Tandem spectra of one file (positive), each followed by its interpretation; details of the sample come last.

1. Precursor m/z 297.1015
122.0712 100 C6H8N3+ (C6H9NO3S lost)
123.0786 3
131.0155 4
150.0656 2
167.0929 5 C7H11N4O+ (C5H6O2S lost)
188.1179 4 C11H14N3+ (CH3NO3S lost)
205.1449 5 C11H17N4+ (CO3S lost)
233.1390 2
251.0945 3
269.1074 8
297.0999 35 C12H17N4O3S+ precursor
Result: Ion formula C12H17N4O3S+; adduct and structure open. (p = 0.98). RT 21.8 min.

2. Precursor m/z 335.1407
251.0466 100 C12H12O4P+ (C6H12 lost)
293.0935 13 C15H18O4P+ (C3H6 lost)
335.1372 3 C18H24O4P+ precursor
Result: Ion C18H24O4P+, likely [M+H]+ of C18H23O4P; structure open. Likely class: Organic phosphoric acids and derivatives. (p = 0.98). RT 22.0 min.
Possible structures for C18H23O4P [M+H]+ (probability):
- bis(2-propan-2-ylphenyl) hydrogen phosphate, CC(C)c1ccccc1OP(=O)(O)Oc1ccccc1C(C)C 6%
- bis(4-propan-2-ylphenyl) hydrogen phosphate, CC(C)c1ccc(OP(=O)(O)Oc2ccc(C(C)C)cc2)cc1 6%
- bis(3-propan-2-ylphenyl) hydrogen phosphate, CC(C)c1cccc(OP(=O)(O)Oc2cccc(C(C)C)c2)c1 6%
- not listed 82%

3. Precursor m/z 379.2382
251.0814 49 C15H11N2O2+ (C9H20 lost)
308.1518 100 C19H20N2O2+•
309.1591 4 C19H21N2O2+ (C5H10 lost)
322.1628 10
379.2346 12 C24H31N2O2+ precursor
Result: Ion C24H31N2O2+, likely [M+H]+ of C24H30N2O2; structure open. (p = 0.98). RT 22.0 min.
Possible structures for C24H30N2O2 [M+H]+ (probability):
- 1,4-bis(pentylamino)anthracene-9,10-dione, CCCCCNc1ccc(NCCCCC)c2c1C(=O)c1ccccc1C2=O 51%
- 1,4-bis(3-methylbutylamino)anthracene-9,10-dione, CC(C)CCNc1ccc(NCCC(C)C)c2c1C(=O)c1ccccc1C2=O 10%
- not listed 39%

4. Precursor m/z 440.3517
69.0697 26 C5H9+
83.0852 11 C6H11+
95.0852 3 C7H11+
96.0423 2
107.0853 3 C8H11+
111.1149 2
119.0851 3 C9H11+
121.1010 3 C9H13+
125.1322 2 C9H17+
145.1004 2 C11H13+
157.1001 3 C12H13+
159.1166 3 C12H15+
169.1012 3 C13H13+
173.1316 2 C13H17+
183.1172 3 C14H15+
201.1633 4 C15H21+
265.1945 3 C20H25+ (C9H21NO2 lost)
270.1862 2
280.2053 7 C20H26N+ (C9H20O2 lost)
285.2104 2
296.2033 3
298.2165 14 C20H28NO+ (C9H18O lost)
298.2500 2
299.2256 2
314.2112 5 C20H28NO2+ (C9H18 lost)
316.2284 6
328.2621 3 C22H34NO+ (C7H12O lost)
352.2632 3 C24H34NO+ (C5H12O lost)
358.7720 2
390.3148 4 C28H40N+ (CH6O2 lost)
404.3335 3
408.3276 7
422.3417 11 C29H44NO+ (H2O lost)
423.3462 6
431.9995 5
440.3525 100 C29H46NO2+ precursor
Result: Ion formula C29H46NO2+; adduct and structure open. (p = 0.93). RT 21.6 min.

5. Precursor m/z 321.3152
55.0541 6 C4H7+
57.0698 8 C4H9+
67.0540 11 C5H7+
69.0697 38 C5H9+
71.0853 11 C5H11+
81.0697 36 C6H9+
83.0854 52 C6H11+
85.0648 3 C5H9O+
85.1010 8 C6H13+
93.0697 8 C7H9+
95.0854 51 C7H11+
97.0647 10 C6H9O+
97.1010 62 C7H13+
99.0803 5 C6H11O+
107.0854 10 C8H11+
109.1011 39 C8H13+
111.0804 14 C7H11O+
111.1168 31 C8H15+
113.0960 3 C7H13O+
121.1012 25 C9H13+
123.1168 24 C9H15+ (C13H26O lost)
125.0959 7 C8H13O+ (C14H28 lost)
125.1324 7 C9H17+ (C13H24O lost)
135.1168 29 C10H15+ (C12H26O lost)
137.1323 11 C10H17+ (C12H24O lost)
139.1116 5 C9H15O+ (C13H26 lost)
149.1325 19 C11H17+ (C11H24O lost)
151.1480 6 C11H19+ (C11H22O lost)
163.1482 9 C12H19+ (C10H22O lost)
177.1637 6 C13H21+ (C9H20O lost)
191.1799 4 C14H23+ (C8H18O lost)
205.1951 3 C15H25+ (C7H16O lost)
233.2270 3 C17H29+ (C5H12O lost)
247.2429 4
303.3048 31 C22H39+ (H2O lost)
321.3150 100 C22H41O+ precursor
Result: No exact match. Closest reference: FA 18:1 ([M+H-H2O]+ 265.2526), shifted by +56.0626 (+C4H8). Ion formula C22H41O+. Most simply C4H8 more (longer chain), position undetermined. RT 22.2 min.

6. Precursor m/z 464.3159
158.0965 19 C11H12N+
161.0962 10 C11H13O+
173.1201 10
203.1069 4 C13H15O2+
217.1590 4
261.1276 2
278.1541 23 C19H20NO+ (C11H22O2 lost)
279.1576 3
293.1773 9
302.1531 2
320.1648 23 C21H22NO2+ (C9H20O lost)
320.2012 21 C22H26NO+ (C8H16O2 lost)
321.1683 4
321.2042 3
325.1667 3
334.2171 12 C23H28NO+ (C7H14O2 lost)
335.2242 22 C23H29NO+•
336.2280 3
352.1910 100 C22H26NO3+ (C8H16 lost)
353.1942 15
360.2683 5 C26H34N+ (C4H8O3 lost)
362.2481 19 C25H32NO+ (C5H10O2 lost)
363.2493 3
367.2144 9
376.2267 4 C25H30NO2+ (C5H12O lost)
377.2713 16 C26H35NO+•
378.2752 4
392.2231 2
408.2535 32 C26H34NO3+ (C4H8 lost)
409.2574 7
464.3159 36 C30H42NO3+ precursor
Result: Ion formula C30H42NO3+; adduct and structure open. (p = 0.92). RT 21.2 min.

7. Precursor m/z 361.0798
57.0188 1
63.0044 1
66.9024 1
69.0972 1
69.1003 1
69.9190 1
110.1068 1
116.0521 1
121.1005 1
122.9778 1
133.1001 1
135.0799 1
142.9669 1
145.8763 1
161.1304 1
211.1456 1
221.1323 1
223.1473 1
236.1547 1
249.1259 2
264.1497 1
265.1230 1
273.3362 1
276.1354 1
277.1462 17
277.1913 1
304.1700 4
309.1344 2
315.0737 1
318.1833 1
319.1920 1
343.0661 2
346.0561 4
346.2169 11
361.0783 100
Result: No annotation. RT 21.0 min.

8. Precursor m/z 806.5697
84.0897 3
86.0963 20 C5H12N+
98.9836 5 H4O4P+
125.0000 16 C2H6O4P+
184.0733 100 C5H15NO4P+
785.3596 3
Result: phosphatidylcholine; PC 38:6; C46H80NO8P; [M+H]+. RT 21.4 min.

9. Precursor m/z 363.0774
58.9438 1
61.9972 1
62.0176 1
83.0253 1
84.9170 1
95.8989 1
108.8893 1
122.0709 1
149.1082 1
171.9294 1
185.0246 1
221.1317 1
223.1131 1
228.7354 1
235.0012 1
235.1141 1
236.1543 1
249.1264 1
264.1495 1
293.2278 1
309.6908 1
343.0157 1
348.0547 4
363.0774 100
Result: No annotation. RT 21.9 min.

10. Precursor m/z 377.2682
81.0698 4 C6H9+
83.0852 3
95.0853 4
107.0850 3
109.0642 2
109.1005 2
121.1012 4 C9H13+
137.0957 2
149.0962 8 C10H13O+
163.0754 15 C10H11O2+
163.1481 8 C12H19+
173.1324 3
175.1117 8 C12H15O+
181.1585 4
289.2165 100 C19H29O2+ (C4H8O2 lost)
317.2480 11 C21H33O2+ (C2H4O2 lost)
345.2423 18 C22H33O3+ (CH4O lost)
377.2694 9 C23H37O4+ precursor
Result: Ion formula C23H37O4+; adduct and structure open. (p = 0.99). RT 21.2 min.

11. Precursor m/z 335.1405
251.0468 100 C12H12O4P+ (C6H12 lost)
293.0937 14 C15H18O4P+ (C3H6 lost)
335.1396 3 C18H24O4P+ precursor
Result: Ion C18H24O4P+, likely [M+H]+ of C18H23O4P; structure open. Likely class: Organic phosphoric acids and derivatives. (p = 0.98). RT 21.1 min.
Possible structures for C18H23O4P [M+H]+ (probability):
- bis(2-propan-2-ylphenyl) hydrogen phosphate, CC(C)c1ccccc1OP(=O)(O)Oc1ccccc1C(C)C 6%
- bis(4-propan-2-ylphenyl) hydrogen phosphate, CC(C)c1ccc(OP(=O)(O)Oc2ccc(C(C)C)cc2)cc1 6%
- bis(3-propan-2-ylphenyl) hydrogen phosphate, CC(C)c1cccc(OP(=O)(O)Oc2cccc(C(C)C)c2)c1 6%
- not listed 82%

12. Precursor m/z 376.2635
158.0964 3
277.1462 38 C19H19NO+•
302.1906 4
304.1697 33 C21H22NO+ (C5H12 lost)
305.1790 3
306.1853 6 C21H24NO+ (C5H10 lost)
309.1364 9
318.1859 8 C22H24NO+ (C4H10 lost)
319.1934 100 C22H25NO+•
320.2011 35 C22H26NO+ (C4H8 lost)
333.2109 2
334.2174 3
344.2375 7 C25H30N+ (CH4O lost)
346.2168 54 C24H28NO+ (C2H6 lost)
348.2690 4 C25H34N+ (CO lost)
351.1832 34
360.2332 5
361.2404 85 C25H31NO+•
376.2638 98 C26H34NO+ precursor
Result: Ion formula C26H34NO+; adduct and structure open. (p = 0.98). RT 21.0 min.

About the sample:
Source given for the study: environmental samples
Mass spectrometer: Q Exactive
Preparation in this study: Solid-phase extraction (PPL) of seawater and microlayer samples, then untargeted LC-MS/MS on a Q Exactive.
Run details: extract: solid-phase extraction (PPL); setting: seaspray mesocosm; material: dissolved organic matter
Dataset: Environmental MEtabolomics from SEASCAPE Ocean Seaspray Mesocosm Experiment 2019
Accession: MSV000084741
